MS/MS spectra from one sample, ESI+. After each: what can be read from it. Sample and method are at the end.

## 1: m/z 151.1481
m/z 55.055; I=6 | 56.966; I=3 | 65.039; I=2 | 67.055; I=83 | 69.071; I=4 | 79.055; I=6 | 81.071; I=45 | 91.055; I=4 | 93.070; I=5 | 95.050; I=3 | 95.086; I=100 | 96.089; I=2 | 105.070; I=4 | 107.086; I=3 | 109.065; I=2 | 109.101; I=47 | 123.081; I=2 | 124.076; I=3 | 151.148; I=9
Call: Ion formula C11H19+; adduct and structure open. Confidence 1.00. CE 27.5.
Peak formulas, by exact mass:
55.055 C4H7+ (C7H12 lost)
67.055 C5H7+ (C6H12 lost)
69.071 C5H9+ (C6H10 lost)
79.055 C6H7+ (C5H12 lost)
81.071 C6H9+ (C5H10 lost)
93.070 C7H9+ (C4H10 lost)
95.086 C7H11+ (C4H8 lost)
109.101 C8H13+ (C3H6 lost)
151.148 C11H19+ (precursor)

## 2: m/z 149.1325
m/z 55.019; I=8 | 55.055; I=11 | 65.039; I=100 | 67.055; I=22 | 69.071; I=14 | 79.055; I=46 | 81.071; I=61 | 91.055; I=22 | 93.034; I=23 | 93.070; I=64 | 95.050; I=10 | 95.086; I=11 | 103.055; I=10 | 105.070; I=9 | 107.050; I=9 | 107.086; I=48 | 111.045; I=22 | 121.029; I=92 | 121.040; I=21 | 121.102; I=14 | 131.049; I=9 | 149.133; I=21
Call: Ion formula C11H17+; adduct and structure open. Confidence 1.00. CE 27.5.
Peak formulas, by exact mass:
55.055 C4H7+ (C7H10 lost)
65.039 C5H5+ (C6H12 lost)
67.055 C5H7+ (C6H10 lost)
69.071 C5H9+ (C6H8 lost)
79.055 C6H7+ (C5H10 lost)
81.071 C6H9+ (C5H8 lost)
91.055 C7H7+ (C4H10 lost)
93.070 C7H9+ (C4H8 lost)
95.086 C7H11+ (C4H6 lost)
105.070 C8H9+ (C3H8 lost)
107.086 C8H11+ (C3H6 lost)
121.102 C9H13+ (C2H4 lost)
149.133 C11H17+ (precursor)

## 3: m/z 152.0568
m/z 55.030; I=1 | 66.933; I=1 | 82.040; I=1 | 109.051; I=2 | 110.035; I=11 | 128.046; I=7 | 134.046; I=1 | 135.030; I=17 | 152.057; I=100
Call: guanine, C5H5N5O, [M+H]+, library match (level 2). SMILES Nc1nc(=O)c2[nH]cnc2[nH]1. Class: Imidazopyrimidines. CE 27.5.
Peak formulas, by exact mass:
109.051 C4H5N4+ (HNCO lost)
110.035 C4H4N3O+ (CH2N2 lost)
134.046 C5H4N5+ (H2O lost)
135.030 C5H3N4O+ (NH3 lost)
152.057 C5H6N5O+ (precursor)

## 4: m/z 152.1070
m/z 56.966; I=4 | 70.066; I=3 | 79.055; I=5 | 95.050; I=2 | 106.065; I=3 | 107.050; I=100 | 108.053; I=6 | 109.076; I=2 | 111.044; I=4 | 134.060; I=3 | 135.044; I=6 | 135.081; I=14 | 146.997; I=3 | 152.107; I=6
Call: Ion formula C9H14NO+; adduct and structure open. Confidence 1.00. CE 27.5.
Peak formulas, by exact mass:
79.055 C6H7+ (C3H7NO lost)
107.050 C7H7O+ (C2H7N lost)
135.081 C9H11O+ (NH3 lost)
152.107 C9H14NO+ (precursor)

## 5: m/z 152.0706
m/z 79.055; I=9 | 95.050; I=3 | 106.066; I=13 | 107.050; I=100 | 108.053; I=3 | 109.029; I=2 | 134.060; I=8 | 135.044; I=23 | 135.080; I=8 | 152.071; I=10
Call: [M+H-H2O]+, C8H11NO3, NCC(O)c1ccc(O)c(O)c1, Norepinephrine [level 2]. Belongs to Phenols. CE 27.5.
Peak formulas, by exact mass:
79.055 C6H7+ (C2H3NO2 lost)
95.050 C6H7O+ (C2H3NO lost)
106.066 C7H8N+ (CH2O2 lost)
107.050 C7H7O+ (CH3NO lost)
109.029 C6H5O2+ (C2H5N lost)
134.060 C8H8NO+ (H2O lost)
135.044 C8H7O2+ (NH3 lost)
152.071 C8H10NO2+ (precursor)

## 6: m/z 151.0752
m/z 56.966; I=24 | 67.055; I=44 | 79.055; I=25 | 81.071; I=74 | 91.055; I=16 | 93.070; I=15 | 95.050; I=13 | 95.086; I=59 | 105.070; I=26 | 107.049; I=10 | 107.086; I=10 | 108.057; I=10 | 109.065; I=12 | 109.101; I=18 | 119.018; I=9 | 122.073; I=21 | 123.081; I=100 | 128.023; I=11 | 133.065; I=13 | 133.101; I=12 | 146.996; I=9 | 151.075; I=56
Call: Ion formula C9H11O2+; adduct and structure open. Confidence 1.00. CE 27.5.
Peak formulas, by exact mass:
67.055 C5H7+ (C4H4O2 lost)
79.055 C6H7+ (C3H4O2 lost)
81.071 C6H9+ (C3H2O2 lost)
91.055 C7H7+ (C2H4O2 lost)
93.070 C7H9+ (C2H2O2 lost)
95.050 C6H7O+ (C3H4O lost)
95.086 C7H11+ (C2O2 lost)
105.070 C8H9+ (CH2O2 lost)
107.049 C7H7O+ (C2H4O lost)
107.086 C8H11+ (CO2 lost)
108.057 C7H8O+•
109.065 C7H9O+ (C2H2O lost)
122.073 C8H10O+•
123.081 C8H11O+ (CO lost)
133.065 C9H9O+ (H2O lost)
151.075 C9H11O2+ (precursor)

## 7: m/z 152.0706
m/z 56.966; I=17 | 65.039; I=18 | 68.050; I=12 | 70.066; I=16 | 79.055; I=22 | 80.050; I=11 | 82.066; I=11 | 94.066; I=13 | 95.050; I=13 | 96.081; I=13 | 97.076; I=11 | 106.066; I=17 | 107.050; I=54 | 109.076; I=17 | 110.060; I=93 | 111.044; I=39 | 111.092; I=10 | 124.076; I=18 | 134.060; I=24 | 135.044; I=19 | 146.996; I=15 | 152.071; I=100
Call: Ion formula C8H10NO2+; adduct and structure open. Confidence 1.00. CE 27.5.
Peak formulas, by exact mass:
65.039 C5H5+ (C3H5NO2 lost)
68.050 C4H6N+ (C4H4O2 lost)
70.066 C4H8N+ (C4H2O2 lost)
79.055 C6H7+ (C2H3NO2 lost)
80.050 C5H6N+ (C3H4O2 lost)
82.066 C5H8N+ (C3H2O2 lost)
94.066 C6H8N+ (C2H2O2 lost)
95.050 C6H7O+ (C2H3NO lost)
96.081 C6H10N+ (C2O2 lost)
106.066 C7H8N+ (CH2O2 lost)
107.050 C7H7O+ (CH3NO lost)
110.060 C6H8NO+ (C2H2O lost)
111.044 C6H7O2+ (C2H3N lost)
124.076 C7H10NO+ (CO lost)
134.060 C8H8NO+ (H2O lost)
135.044 C8H7O2+ (NH3 lost)
152.071 C8H10NO2+ (precursor)

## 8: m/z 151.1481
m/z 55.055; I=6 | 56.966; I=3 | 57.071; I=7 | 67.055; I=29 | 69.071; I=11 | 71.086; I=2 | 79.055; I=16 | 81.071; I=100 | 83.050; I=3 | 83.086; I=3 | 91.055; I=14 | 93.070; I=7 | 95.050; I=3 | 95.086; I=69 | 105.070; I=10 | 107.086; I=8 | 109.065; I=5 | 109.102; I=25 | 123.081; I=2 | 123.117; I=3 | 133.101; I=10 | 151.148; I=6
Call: Ion formula C11H19+; adduct and structure open. Confidence 1.00. CE 27.5.
Peak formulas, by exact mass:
55.055 C4H7+ (C7H12 lost)
57.071 C4H9+ (C7H10 lost)
67.055 C5H7+ (C6H12 lost)
69.071 C5H9+ (C6H10 lost)
79.055 C6H7+ (C5H12 lost)
81.071 C6H9+ (C5H10 lost)
93.070 C7H9+ (C4H10 lost)
95.086 C7H11+ (C4H8 lost)
107.086 C8H11+ (C3H8 lost)
109.102 C8H13+ (C3H6 lost)
151.148 C11H19+ (precursor)

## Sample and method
Organism listed for the study: Cucurbita moschata
MS platform: Q Exactive
Title: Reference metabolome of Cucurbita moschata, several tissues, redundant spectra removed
